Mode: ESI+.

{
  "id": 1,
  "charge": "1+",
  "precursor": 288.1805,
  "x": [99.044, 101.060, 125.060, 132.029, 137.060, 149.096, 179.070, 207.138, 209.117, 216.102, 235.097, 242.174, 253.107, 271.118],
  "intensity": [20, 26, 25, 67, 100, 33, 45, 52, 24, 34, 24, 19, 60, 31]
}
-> The ion is C14H26NO5+. (p = 0.98). It comes off at 2.5 min.
Peak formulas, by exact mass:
  99.044 = C5H7O2+
  101.060 = C5H9O2+
  125.060 = C7H9O2+
  137.060 = C8H9O2+
  149.096 = C10H13O+
  207.138 = C13H19O2+ loss of CH7NO3
  209.117 = C12H17O3+ loss of C2H9NO2
  242.174 = C13H24NO3+ loss of CH2O2

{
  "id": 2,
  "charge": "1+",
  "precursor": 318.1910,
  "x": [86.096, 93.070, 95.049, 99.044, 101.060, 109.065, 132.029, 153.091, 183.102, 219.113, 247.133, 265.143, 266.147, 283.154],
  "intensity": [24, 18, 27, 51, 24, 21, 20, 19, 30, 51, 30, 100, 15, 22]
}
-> The ion is C15H28NO6+. (p = 0.99). It comes off at 2.3 min.
Peak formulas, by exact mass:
  93.070 = C7H9+
  95.049 = C6H7O+
  99.044 = C5H7O2+
  101.060 = C5H9O2+
  109.065 = C7H9O+
  153.091 = C9H13O2+
  183.102 = C10H15O3+
  247.133 = C15H19O3+ loss of H9NO3
  265.143 = C15H21O4+ loss of 2 H2O + NH3
  283.154 = C15H23O5+ loss of H2O + NH3

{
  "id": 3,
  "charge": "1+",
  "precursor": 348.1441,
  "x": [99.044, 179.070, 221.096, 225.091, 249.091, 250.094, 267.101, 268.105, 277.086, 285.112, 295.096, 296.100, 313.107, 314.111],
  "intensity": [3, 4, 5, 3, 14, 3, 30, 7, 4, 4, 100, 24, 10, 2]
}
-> C18H22NO6+; most likely C18H18O6 as [M+NH4]+. No structure assigned. (p = 0.98). It comes off at 3.2 min.
Peak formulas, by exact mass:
  179.070 = C10H11O3+
  221.096 = C16H13O+
  249.091 = C17H13O2+ loss of CH9NO4
  267.101 = C17H15O3+ loss of CH7NO3
  295.096 = C18H15O4+ loss of 2 H2O + NH3
  313.107 = C18H17O5+ loss of H2O + NH3
Possible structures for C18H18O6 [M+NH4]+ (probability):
  O=C(O)CCc1ccc(O)c(-c2cc(CCC(=O)O)ccc2O)c1 (21%)
  2,2-bis(3-hydroxyphenyl)hexanedioic acid, O=C(O)CCCC(C(=O)O)(c1cccc(O)c1)c1cccc(O)c1 (5%)
  not listed (74%)

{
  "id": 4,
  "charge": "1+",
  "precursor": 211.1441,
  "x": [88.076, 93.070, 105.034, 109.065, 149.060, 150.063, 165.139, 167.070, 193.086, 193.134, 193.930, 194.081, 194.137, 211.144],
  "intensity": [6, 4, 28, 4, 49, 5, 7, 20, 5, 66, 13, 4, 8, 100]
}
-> The ion is C11H19N2O2+. (p = 0.94). It comes off at 1.8 min.
Peak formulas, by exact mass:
  88.076 = C4H10NO+
  93.070 = C7H9+
  105.034 = C7H5O+
  109.065 = C7H9O+
  165.139 = C10H17N2+ loss of CH2O2
  193.134 = C11H17N2O+ loss of H2O
  211.144 = C11H19N2O2+ (precursor)

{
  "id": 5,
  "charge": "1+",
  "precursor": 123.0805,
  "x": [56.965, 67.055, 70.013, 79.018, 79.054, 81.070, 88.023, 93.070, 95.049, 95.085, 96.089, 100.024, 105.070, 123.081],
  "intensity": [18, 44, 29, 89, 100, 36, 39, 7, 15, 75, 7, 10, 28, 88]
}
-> The ion is C8H11O+. (p = 1.00). It comes off at 2.4 min.
Peak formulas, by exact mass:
  67.055 = C5H7+ loss of C3H4O
  79.018 = C5H3O+ loss of C3H8
  79.054 = C6H7+ loss of C2H4O
  81.070 = C6H9+ loss of C2H2O
  93.070 = C7H9+ loss of CH2O
  95.049 = C6H7O+ loss of C2H4
  95.085 = C7H11+ loss of CO
  105.070 = C8H9+ loss of H2O
  123.081 = C8H11O+ (precursor)

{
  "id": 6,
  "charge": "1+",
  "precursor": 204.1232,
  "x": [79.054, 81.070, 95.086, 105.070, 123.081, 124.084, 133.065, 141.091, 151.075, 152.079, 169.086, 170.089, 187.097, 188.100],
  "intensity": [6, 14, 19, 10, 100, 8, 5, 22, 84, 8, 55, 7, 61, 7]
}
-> The ion is C9H18NO4+. (p = 1.00). It comes off at 2.2 min.
Peak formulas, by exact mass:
  79.054 = C6H7+
  81.070 = C6H9+
  95.086 = C7H11+
  105.070 = C8H9+ loss of CH9NO4
  123.081 = C8H11O+ loss of CH7NO3
  133.065 = C9H9O+ loss of H9NO3
  141.091 = C8H13O2+ loss of CH5NO2
  151.075 = C9H11O2+ loss of 2 H2O + NH3
  169.086 = C9H13O3+ loss of H2O + NH3
  187.097 = C9H15O4+ loss of NH3

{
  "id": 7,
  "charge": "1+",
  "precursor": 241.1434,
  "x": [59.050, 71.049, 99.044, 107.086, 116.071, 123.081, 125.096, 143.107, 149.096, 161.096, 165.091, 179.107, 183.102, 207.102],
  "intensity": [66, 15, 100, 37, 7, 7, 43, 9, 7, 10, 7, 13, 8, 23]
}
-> The ion is C13H21O4+. (p = 0.99). It comes off at 2.8 min.
Peak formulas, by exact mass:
  59.050 = C3H7O+
  71.049 = C4H7O+
  99.044 = C5H7O2+
  107.086 = C8H11+
  123.081 = C8H11O+
  125.096 = C8H13O+
  143.107 = C8H15O2+ loss of C5H6O2
  149.096 = C10H13O+ loss of C3H8O3
  161.096 = C11H13O+ loss of C2H8O3
  165.091 = C10H13O2+ loss of C3H8O2
  179.107 = C11H15O2+ loss of C2H6O2
  183.102 = C10H15O3+ loss of C3H6O
  207.102 = C12H15O3+ loss of CH6O

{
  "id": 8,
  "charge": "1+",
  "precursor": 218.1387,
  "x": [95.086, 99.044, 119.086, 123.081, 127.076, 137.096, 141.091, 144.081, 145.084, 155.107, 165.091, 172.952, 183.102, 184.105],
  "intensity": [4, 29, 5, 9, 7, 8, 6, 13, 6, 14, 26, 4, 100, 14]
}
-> C10H20NO4+; most likely C10H16O4 as [M+NH4]+. No structure assigned. (p = 0.98). It comes off at 1.9 min.
Peak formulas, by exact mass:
  95.086 = C7H11+
  99.044 = C5H7O2+
  119.086 = C9H11+ loss of CH9NO4
  123.081 = C8H11O+ loss of C2H9NO3
  127.076 = C7H11O2+ loss of C3H9NO2
  137.096 = C9H13O+ loss of CH7NO3
  141.091 = C8H13O2+ loss of C2H7NO2
  155.107 = C9H15O2+ loss of CH5NO2
  165.091 = C10H13O2+ loss of 2 H2O + NH3
  183.102 = C10H15O3+ loss of H2O + NH3
Possible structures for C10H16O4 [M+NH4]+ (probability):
  6,9-dioxo-decanoic acid, CC(=O)CCC(=O)CCCCC(=O)O (18%)
  not listed (82%)

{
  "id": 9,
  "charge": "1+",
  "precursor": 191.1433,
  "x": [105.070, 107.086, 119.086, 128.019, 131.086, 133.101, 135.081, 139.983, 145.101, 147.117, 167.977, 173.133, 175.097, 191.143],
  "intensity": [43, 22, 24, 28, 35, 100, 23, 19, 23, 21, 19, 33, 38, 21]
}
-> The ion is C13H19O+. (p = 1.00). It comes off at 2.7 min.
Peak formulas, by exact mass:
  105.070 = C8H9+ loss of C5H10O
  107.086 = C8H11+ loss of C5H8O
  119.086 = C9H11+ loss of C4H8O
  131.086 = C10H11+ loss of C3H8O
  133.101 = C10H13+ loss of C3H6O
  135.081 = C9H11O+ loss of C4H8
  145.101 = C11H13+ loss of C2H6O
  147.117 = C11H15+ loss of C2H4O
  173.133 = C13H17+ loss of H2O
  191.143 = C13H19O+ (precursor)

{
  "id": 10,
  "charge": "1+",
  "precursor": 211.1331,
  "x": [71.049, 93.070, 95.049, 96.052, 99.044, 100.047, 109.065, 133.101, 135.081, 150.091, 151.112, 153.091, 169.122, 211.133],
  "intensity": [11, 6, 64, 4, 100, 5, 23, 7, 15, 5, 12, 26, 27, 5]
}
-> The ion is C12H19O3+. (p = 1.00). It comes off at 2.3 min.
Peak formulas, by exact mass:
  71.049 = C4H7O+
  93.070 = C7H9+
  95.049 = C6H7O+
  99.044 = C5H7O2+
  109.065 = C7H9O+
  133.101 = C10H13+ loss of C2H6O3
  135.081 = C9H11O+ loss of C3H8O2
  151.112 = C10H15O+ loss of C2H4O2
  153.091 = C9H13O2+ loss of C3H6O
  169.122 = C10H17O2+ loss of C2H2O
  211.133 = C12H19O3+ (precursor)

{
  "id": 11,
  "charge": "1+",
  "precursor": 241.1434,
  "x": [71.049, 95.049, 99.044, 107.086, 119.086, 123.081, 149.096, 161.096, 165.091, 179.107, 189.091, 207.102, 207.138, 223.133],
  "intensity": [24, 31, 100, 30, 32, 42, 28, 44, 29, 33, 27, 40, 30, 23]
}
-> Precursor ion composition C13H21O4+; no structure assigned. It comes off at 2.6 min.
Peak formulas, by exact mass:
  71.049 = C4H7O+
  95.049 = C6H7O+
  99.044 = C5H7O2+
  107.086 = C8H11+
  119.086 = C9H11+
  123.081 = C8H11O+
  149.096 = C10H13O+ loss of C3H8O3
  161.096 = C11H13O+ loss of C2H8O3
  165.091 = C10H13O2+ loss of C3H8O2
  179.107 = C11H15O2+ loss of C2H6O2
  189.091 = C12H13O2+ loss of CH8O2
  207.102 = C12H15O3+ loss of CH6O
  223.133 = C13H19O3+ loss of H2O

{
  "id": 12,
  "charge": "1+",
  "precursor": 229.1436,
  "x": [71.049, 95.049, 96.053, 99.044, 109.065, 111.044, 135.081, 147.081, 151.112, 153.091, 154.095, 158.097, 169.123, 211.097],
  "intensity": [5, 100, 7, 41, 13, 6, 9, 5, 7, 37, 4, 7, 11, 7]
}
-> C12H21O4+; most likely C12H20O4 as [M+H]+. No structure assigned. (p = 0.93). It comes off at 2.1 min.
Peak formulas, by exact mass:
  71.049 = C4H7O+
  95.049 = C6H7O+
  99.044 = C5H7O2+
  109.065 = C7H9O+
  111.044 = C6H7O2+
  135.081 = C9H11O+ loss of C3H10O3
  147.081 = C10H11O+ loss of C2H10O3
  151.112 = C10H15O+ loss of C2H6O3
  153.091 = C9H13O2+ loss of C3H8O2
  169.123 = C10H17O2+ loss of C2H4O2

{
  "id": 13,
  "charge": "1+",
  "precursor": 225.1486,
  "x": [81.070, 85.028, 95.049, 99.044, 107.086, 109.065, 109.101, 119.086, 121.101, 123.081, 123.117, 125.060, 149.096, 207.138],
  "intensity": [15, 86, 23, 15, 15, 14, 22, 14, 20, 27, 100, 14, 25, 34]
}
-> C13H21O3+; most likely C13H20O3 as [M+H]+. No structure assigned. (p = 0.96). It comes off at 2.3 min.
Peak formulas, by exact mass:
  81.070 = C6H9+
  85.028 = C4H5O2+
  95.049 = C6H7O+
  99.044 = C5H7O2+
  107.086 = C8H11+
  109.065 = C7H9O+
  109.101 = C8H13+
  119.086 = C9H11+
  121.101 = C9H13+
  123.081 = C8H11O+
  123.117 = C9H15+
  125.060 = C7H9O2+
  149.096 = C10H13O+ loss of C3H8O2
  207.138 = C13H19O2+ loss of H2O

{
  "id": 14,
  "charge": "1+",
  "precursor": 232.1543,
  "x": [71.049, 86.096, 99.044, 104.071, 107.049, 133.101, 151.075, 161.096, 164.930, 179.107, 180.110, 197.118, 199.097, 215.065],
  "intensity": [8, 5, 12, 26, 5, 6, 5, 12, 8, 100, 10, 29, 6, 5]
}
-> The ion is C11H22NO4+. (p = 1.00). It comes off at 1.8 min.
Peak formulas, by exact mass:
  71.049 = C4H7O+
  99.044 = C5H7O2+
  107.049 = C7H7O+
  133.101 = C10H13+ loss of CH9NO4
  151.075 = C9H11O2+ loss of C2H11NO2
  161.096 = C11H13O+ loss of H9NO3
  179.107 = C11H15O2+ loss of 2 H2O + NH3
  197.118 = C11H17O3+ loss of H2O + NH3

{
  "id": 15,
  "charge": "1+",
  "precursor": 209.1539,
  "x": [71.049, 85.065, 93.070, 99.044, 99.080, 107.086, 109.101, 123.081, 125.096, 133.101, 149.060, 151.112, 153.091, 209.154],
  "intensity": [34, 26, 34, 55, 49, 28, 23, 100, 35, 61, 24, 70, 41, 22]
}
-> The ion is C13H21O2+. (p = 1.00). It comes off at 2.7 min.
Peak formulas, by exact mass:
  71.049 = C4H7O+
  85.065 = C5H9O+
  93.070 = C7H9+
  99.044 = C5H7O2+
  99.080 = C6H11O+
  107.086 = C8H11+
  109.101 = C8H13+
  123.081 = C8H11O+ loss of C5H10O
  125.096 = C8H13O+ loss of C5H8O
  133.101 = C10H13+ loss of C3H8O2
  151.112 = C10H15O+ loss of C3H6O
  153.091 = C9H13O2+ loss of C4H8
  209.154 = C13H21O2+ (precursor)

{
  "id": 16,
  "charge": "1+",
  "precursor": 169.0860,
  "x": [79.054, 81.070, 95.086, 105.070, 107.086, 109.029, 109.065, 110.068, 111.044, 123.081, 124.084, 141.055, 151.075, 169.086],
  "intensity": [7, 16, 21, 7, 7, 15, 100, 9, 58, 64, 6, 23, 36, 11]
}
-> The ion is C9H13O3+. (p = 1.00). It comes off at 1.9 min.
Peak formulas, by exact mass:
  79.054 = C6H7+ loss of C3H6O3
  81.070 = C6H9+ loss of C3H4O3
  95.086 = C7H11+ loss of C2H2O3
  105.070 = C8H9+ loss of CH2O2 + H2O
  107.086 = C8H11+ loss of CH2O3
  109.029 = C6H5O2+ loss of C3H8O
  109.065 = C7H9O+ loss of C2H4O2
  111.044 = C6H7O2+ loss of C3H6O
  123.081 = C8H11O+ loss of CH2O2
  141.055 = C7H9O3+ loss of C2H4
  151.075 = C9H11O2+ loss of H2O
  169.086 = C9H13O3+ (precursor)

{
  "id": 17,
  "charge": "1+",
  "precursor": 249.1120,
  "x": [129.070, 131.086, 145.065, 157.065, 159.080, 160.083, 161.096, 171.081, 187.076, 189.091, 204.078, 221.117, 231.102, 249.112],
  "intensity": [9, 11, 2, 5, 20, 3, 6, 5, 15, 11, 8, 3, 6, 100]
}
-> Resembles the [M+H-H2O]+ spectrum of 1-[3-hydroxy-2-(2-hydroxypropan-2-yl)-2,3-dihydro-1-benzofuran-5-yl]ethanone (CC(=O)c1ccc2c(c1)C(O)C(C(C)(C)O)O2, m/z 219.1016); the precursor differs by +CH2O. 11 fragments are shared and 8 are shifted. That gives C14H17O4+. The scaffold is a hypothesis. It comes off at 3.2 min.
Peak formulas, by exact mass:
  129.070 = C10H9+
  131.086 = C10H11+
  145.065 = C10H9O+
  157.065 = C11H9O+ loss of C3H8O3
  159.080 = C11H11O+ loss of C3H6O3
  161.096 = C11H13O+ loss of C3H4O3
  171.081 = C12H11O+ loss of C2H6O3
  187.076 = C12H11O2+ loss of C2H6O2
  189.091 = C12H13O2+ loss of C2H4O2
  204.078 = C12H12O3+•
  231.102 = C14H15O3+ loss of H2O
  249.112 = C14H17O4+ (precursor)

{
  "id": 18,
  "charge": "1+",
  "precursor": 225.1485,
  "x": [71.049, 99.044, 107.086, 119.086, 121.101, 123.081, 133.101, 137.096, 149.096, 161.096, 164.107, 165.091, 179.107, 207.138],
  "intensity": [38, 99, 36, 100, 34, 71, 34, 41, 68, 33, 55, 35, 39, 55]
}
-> The ion is C13H21O3+. (p = 1.00). It comes off at 2.7 min.
Peak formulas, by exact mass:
  71.049 = C4H7O+
  99.044 = C5H7O2+
  107.086 = C8H11+
  119.086 = C9H11+
  121.101 = C9H13+
  123.081 = C8H11O+
  133.101 = C10H13+ loss of C3H8O3
  137.096 = C9H13O+ loss of C4H8O2
  149.096 = C10H13O+ loss of C3H8O2
  161.096 = C11H13O+ loss of C2H8O2
  165.091 = C10H13O2+ loss of C3H8O
  179.107 = C11H15O2+ loss of C2H6O
  207.138 = C13H19O2+ loss of H2O

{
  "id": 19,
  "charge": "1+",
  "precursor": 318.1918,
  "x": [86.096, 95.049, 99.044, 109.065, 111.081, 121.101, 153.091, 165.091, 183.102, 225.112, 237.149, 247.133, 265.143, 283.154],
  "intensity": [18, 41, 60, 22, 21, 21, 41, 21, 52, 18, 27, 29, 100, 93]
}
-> C15H28NO6+; most likely C15H24O6 as [M+NH4]+. No structure assigned. (p = 0.95). It comes off at 2.7 min.
Peak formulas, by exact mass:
  95.049 = C6H7O+
  99.044 = C5H7O2+
  109.065 = C7H9O+
  111.081 = C7H11O+
  121.101 = C9H13+
  153.091 = C9H13O2+
  165.091 = C10H13O2+
  183.102 = C10H15O3+
  225.112 = C12H17O4+ loss of C3H11NO2
  237.149 = C14H21O3+ loss of CH7NO3
  247.133 = C15H19O3+ loss of H9NO3
  265.143 = C15H21O4+ loss of 2 H2O + NH3
  283.154 = C15H23O5+ loss of H2O + NH3

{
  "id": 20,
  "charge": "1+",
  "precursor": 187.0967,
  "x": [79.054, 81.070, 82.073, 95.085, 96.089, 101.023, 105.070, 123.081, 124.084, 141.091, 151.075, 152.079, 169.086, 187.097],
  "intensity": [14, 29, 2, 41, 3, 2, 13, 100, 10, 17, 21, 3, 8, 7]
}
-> The ion is C9H15O4+. (p = 1.00). It comes off at 2.4 min.
Peak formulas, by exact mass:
  79.054 = C6H7+
  81.070 = C6H9+
  95.085 = C7H11+ loss of C2H4O4
  105.070 = C8H9+ loss of CH6O4
  123.081 = C8H11O+ loss of CH2O2 + H2O
  141.091 = C8H13O2+ loss of CH2O2
  151.075 = C9H11O2+ loss of 2 H2O
  169.086 = C9H13O3+ loss of H2O
  187.097 = C9H15O4+ (precursor)

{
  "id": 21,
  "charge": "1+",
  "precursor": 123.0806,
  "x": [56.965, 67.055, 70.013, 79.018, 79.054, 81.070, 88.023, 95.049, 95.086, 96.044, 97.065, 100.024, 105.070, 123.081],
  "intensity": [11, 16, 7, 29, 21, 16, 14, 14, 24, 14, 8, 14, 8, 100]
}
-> The ion is C8H11O+. (p = 1.00). It comes off at 1.9 min.
Peak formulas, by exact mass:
  67.055 = C5H7+ loss of C3H4O
  79.018 = C5H3O+ loss of C3H8
  79.054 = C6H7+ loss of C2H4O
  81.070 = C6H9+ loss of C2H2O
  95.049 = C6H7O+ loss of C2H4
  95.086 = C7H11+ loss of CO
  97.065 = C6H9O+ loss of C2H2
  105.070 = C8H9+ loss of H2O
  123.081 = C8H11O+ (precursor)

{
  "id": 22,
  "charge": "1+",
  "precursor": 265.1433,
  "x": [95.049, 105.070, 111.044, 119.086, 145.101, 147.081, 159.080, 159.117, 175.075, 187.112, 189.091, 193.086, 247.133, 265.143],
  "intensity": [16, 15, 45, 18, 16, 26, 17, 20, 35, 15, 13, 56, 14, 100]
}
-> The ion is C15H21O4+. (p = 1.00). It comes off at 2.5 min.
Peak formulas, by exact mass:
  95.049 = C6H7O+
  105.070 = C8H9+
  111.044 = C6H7O2+
  119.086 = C9H11+
  145.101 = C11H13+
  147.081 = C10H11O+
  159.080 = C11H11O+
  159.117 = C12H15+
  175.075 = C11H11O2+ loss of C4H10O2
  187.112 = C13H15O+ loss of C2H6O3
  189.091 = C12H13O2+ loss of C3H8O2
  193.086 = C11H13O3+ loss of C4H8O
  247.133 = C15H19O3+ loss of H2O
  265.143 = C15H21O4+ (precursor)

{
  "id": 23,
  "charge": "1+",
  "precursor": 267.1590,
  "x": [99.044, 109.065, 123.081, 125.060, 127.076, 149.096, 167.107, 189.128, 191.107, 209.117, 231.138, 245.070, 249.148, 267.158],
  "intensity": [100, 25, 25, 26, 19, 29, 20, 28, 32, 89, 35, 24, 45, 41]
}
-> The ion is C15H23O4+. (p = 1.00). It comes off at 3.1 min.
Peak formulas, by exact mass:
  99.044 = C5H7O2+
  109.065 = C7H9O+
  123.081 = C8H11O+
  125.060 = C7H9O2+
  127.076 = C7H11O2+
  149.096 = C10H13O+
  167.107 = C10H15O2+
  189.128 = C13H17O+ loss of C2H6O3
  191.107 = C12H15O2+ loss of C3H8O2
  209.117 = C12H17O3+ loss of C3H6O
  231.138 = C15H19O2+ loss of 2 H2O
  249.148 = C15H21O3+ loss of H2O
  267.158 = C15H23O4+ (precursor)

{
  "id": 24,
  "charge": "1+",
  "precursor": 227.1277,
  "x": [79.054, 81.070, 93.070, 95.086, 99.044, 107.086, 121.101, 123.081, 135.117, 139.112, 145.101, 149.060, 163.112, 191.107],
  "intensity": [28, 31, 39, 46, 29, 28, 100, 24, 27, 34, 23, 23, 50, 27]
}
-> The ion is C12H19O4+. May be an in-source fragment. (p = 1.00). It comes off at 3.2 min.
Peak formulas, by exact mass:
  79.054 = C6H7+
  81.070 = C6H9+
  93.070 = C7H9+
  95.086 = C7H11+
  99.044 = C5H7O2+
  107.086 = C8H11+
  121.101 = C9H13+
  123.081 = C8H11O+
  135.117 = C10H15+ loss of C2H4O4
  139.112 = C9H15O+ loss of C3H4O3
  145.101 = C11H13+ loss of CH6O4
  149.060 = C9H9O2+ loss of C3H10O2
  163.112 = C11H15O+ loss of CH2O2 + H2O
  191.107 = C12H15O2+ loss of 2 H2O

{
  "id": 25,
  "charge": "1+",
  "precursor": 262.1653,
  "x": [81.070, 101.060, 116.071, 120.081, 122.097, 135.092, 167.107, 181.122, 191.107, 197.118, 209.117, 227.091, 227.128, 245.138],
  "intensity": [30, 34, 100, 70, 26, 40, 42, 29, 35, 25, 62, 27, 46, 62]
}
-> The ion is C12H24NO5+. (p = 1.00). It comes off at 2.2 min.
Peak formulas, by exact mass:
  81.070 = C6H9+
  101.060 = C5H9O2+
  167.107 = C10H15O2+ loss of C2H9NO3
  181.122 = C11H17O2+ loss of CH7NO3
  191.107 = C12H15O2+ loss of H9NO3
  197.118 = C11H17O3+ loss of CH7NO2
  209.117 = C12H17O3+ loss of 2 H2O + NH3
  227.128 = C12H19O4+ loss of H2O + NH3
  245.138 = C12H21O5+ loss of NH3

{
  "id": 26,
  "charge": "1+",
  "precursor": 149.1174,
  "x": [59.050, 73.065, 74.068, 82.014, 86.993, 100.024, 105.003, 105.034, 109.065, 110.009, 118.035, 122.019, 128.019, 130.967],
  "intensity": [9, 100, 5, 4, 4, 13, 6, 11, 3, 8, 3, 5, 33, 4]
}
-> C7H17O3+; most likely C7H16O3 as [M+H]+. No structure assigned. Class: Organooxygen compounds. (p = 0.98). It comes off at 2.0 min.
Peak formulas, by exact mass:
  59.050 = C3H7O+ loss of C4H10O2
  73.065 = C4H9O+ loss of C3H8O2

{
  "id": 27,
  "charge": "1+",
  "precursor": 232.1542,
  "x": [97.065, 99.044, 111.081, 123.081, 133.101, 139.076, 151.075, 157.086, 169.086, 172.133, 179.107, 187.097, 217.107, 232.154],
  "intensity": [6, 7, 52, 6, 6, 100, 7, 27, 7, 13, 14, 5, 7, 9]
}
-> C11H22NO4+; most likely C11H18O4 as [M+NH4]+. No structure assigned. (p = 0.98). It comes off at 2.2 min.
Peak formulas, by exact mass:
  97.065 = C6H9O+
  99.044 = C5H7O2+
  111.081 = C7H11O+
  123.081 = C8H11O+
  133.101 = C10H13+ loss of CH9NO4
  139.076 = C8H11O2+ loss of C3H11NO2
  151.075 = C9H11O2+ loss of C2H11NO2
  157.086 = C8H13O3+ loss of C3H9NO
  169.086 = C9H13O3+ loss of C2H9NO
  172.133 = C9H18NO2+ loss of C2H4O2
  179.107 = C11H15O2+ loss of 2 H2O + NH3
  187.097 = C9H15O4+ loss of C2H7N
  232.154 = C11H22NO4+ (precursor)

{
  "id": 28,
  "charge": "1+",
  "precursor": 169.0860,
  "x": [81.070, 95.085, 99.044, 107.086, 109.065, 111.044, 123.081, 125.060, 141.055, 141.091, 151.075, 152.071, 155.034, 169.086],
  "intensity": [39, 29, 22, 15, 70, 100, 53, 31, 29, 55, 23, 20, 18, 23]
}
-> C9H13O3+; most likely C9H12O3 as [M+H]+. No structure assigned. (p = 0.76). It comes off at 2.1 min.
Peak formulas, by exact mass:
  81.070 = C6H9+ loss of C3H4O3
  95.085 = C7H11+ loss of C2H2O3
  99.044 = C5H7O2+ loss of C4H6O
  107.086 = C8H11+ loss of CH2O3
  109.065 = C7H9O+ loss of C2H4O2
  111.044 = C6H7O2+ loss of C3H6O
  123.081 = C8H11O+ loss of CH2O2
  125.060 = C7H9O2+ loss of C2H4O
  141.055 = C7H9O3+ loss of C2H4
  141.091 = C8H13O2+ loss of CO
  151.075 = C9H11O2+ loss of H2O
  169.086 = C9H13O3+ (precursor)
Possible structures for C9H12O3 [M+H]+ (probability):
  3-methyl-2-(3-oxobutyl)-2H-furan-5-one, CC(=O)CCC1OC(=O)C=C1C (13%)
  3,5-dimethyl-5-(2-oxopropyl)furan-2-one, CC(=O)CC1(C)C=C(C)C(=O)O1 (5%)
  CC(=O)CCC1=C(C)COC1=O (in silico) (4%)
  not listed (78%)

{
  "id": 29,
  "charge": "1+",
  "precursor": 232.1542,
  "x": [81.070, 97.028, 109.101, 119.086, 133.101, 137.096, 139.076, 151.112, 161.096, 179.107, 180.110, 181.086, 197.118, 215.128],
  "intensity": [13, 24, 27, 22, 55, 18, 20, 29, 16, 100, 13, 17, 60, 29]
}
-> The ion is C11H22NO4+. (p = 1.00). It comes off at 2.4 min.
Peak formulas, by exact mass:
  81.070 = C6H9+
  97.028 = C5H5O2+
  109.101 = C8H13+
  119.086 = C9H11+
  133.101 = C10H13+ loss of CH9NO4
  137.096 = C9H13O+ loss of C2H9NO3
  139.076 = C8H11O2+ loss of C3H11NO2
  151.112 = C10H15O+ loss of CH7NO3
  161.096 = C11H13O+ loss of H9NO3
  179.107 = C11H15O2+ loss of 2 H2O + NH3
  197.118 = C11H17O3+ loss of H2O + NH3
  215.128 = C11H19O4+ loss of NH3

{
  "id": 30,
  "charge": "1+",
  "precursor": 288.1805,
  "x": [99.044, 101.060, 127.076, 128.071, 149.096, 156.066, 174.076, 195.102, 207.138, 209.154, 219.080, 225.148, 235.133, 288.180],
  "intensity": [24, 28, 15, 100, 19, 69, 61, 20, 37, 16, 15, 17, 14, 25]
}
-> The ion is C14H26NO5+. (p = 0.93). It comes off at 2.7 min.
Peak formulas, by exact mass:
  99.044 = C5H7O2+
  101.060 = C5H9O2+
  127.076 = C7H11O2+
  149.096 = C10H13O+
  156.066 = C7H10NO3+
  174.076 = C7H12NO4+
  195.102 = C11H15O3+ loss of C3H11NO2
  207.138 = C13H19O2+ loss of CH7NO3
  209.154 = C13H21O2+ loss of CH5NO3
  225.148 = C13H21O3+ loss of CH5NO2
  235.133 = C14H19O3+ loss of 2 H2O + NH3
  288.180 = C14H26NO5+ (precursor)

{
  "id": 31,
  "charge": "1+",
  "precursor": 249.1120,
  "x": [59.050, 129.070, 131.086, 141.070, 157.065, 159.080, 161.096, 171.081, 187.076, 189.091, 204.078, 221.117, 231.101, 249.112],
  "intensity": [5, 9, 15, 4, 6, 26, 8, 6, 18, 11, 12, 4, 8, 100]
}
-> The ion is C14H17O4+. (p = 1.00). It comes off at 2.8 min.
Peak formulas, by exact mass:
  59.050 = C3H7O+
  129.070 = C10H9+
  131.086 = C10H11+
  141.070 = C11H9+
  157.065 = C11H9O+ loss of C3H8O3
  159.080 = C11H11O+ loss of C3H6O3
  161.096 = C11H13O+ loss of C3H4O3
  171.081 = C12H11O+ loss of C2H6O3
  187.076 = C12H11O2+ loss of C2H6O2
  189.091 = C12H13O2+ loss of C2H4O2
  204.078 = C12H12O3+•
  221.117 = C13H17O3+ loss of CO
  231.101 = C14H15O3+ loss of H2O
  249.112 = C14H17O4+ (precursor)

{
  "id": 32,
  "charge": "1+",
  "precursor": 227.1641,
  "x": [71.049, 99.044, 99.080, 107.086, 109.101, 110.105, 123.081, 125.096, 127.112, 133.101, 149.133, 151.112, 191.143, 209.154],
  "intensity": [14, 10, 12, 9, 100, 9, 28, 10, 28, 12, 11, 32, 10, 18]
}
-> The ion is C13H23O3+. (p = 1.00). It comes off at 2.9 min.
Peak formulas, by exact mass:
  71.049 = C4H7O+
  99.044 = C5H7O2+
  99.080 = C6H11O+
  107.086 = C8H11+
  109.101 = C8H13+
  123.081 = C8H11O+
  125.096 = C8H13O+
  127.112 = C8H15O+
  133.101 = C10H13+ loss of C3H10O3
  149.133 = C11H17+ loss of C2H6O3
  151.112 = C10H15O+ loss of C3H8O2
  191.143 = C13H19O+ loss of 2 H2O
  209.154 = C13H21O2+ loss of H2O

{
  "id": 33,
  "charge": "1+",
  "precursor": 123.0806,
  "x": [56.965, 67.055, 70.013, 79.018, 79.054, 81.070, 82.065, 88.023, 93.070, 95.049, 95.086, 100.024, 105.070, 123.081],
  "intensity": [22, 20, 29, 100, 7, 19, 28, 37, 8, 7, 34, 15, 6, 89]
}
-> C8H11O+; most likely C8H10O as [M+H]+. No structure assigned. (p = 0.96). It comes off at 2.8 min.
Peak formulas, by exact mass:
  67.055 = C5H7+ loss of C3H4O
  79.018 = C5H3O+ loss of C3H8
  79.054 = C6H7+ loss of C2H4O
  81.070 = C6H9+ loss of C2H2O
  93.070 = C7H9+ loss of CH2O
  95.049 = C6H7O+ loss of C2H4
  95.086 = C7H11+ loss of CO
  105.070 = C8H9+ loss of H2O
  123.081 = C8H11O+ (precursor)

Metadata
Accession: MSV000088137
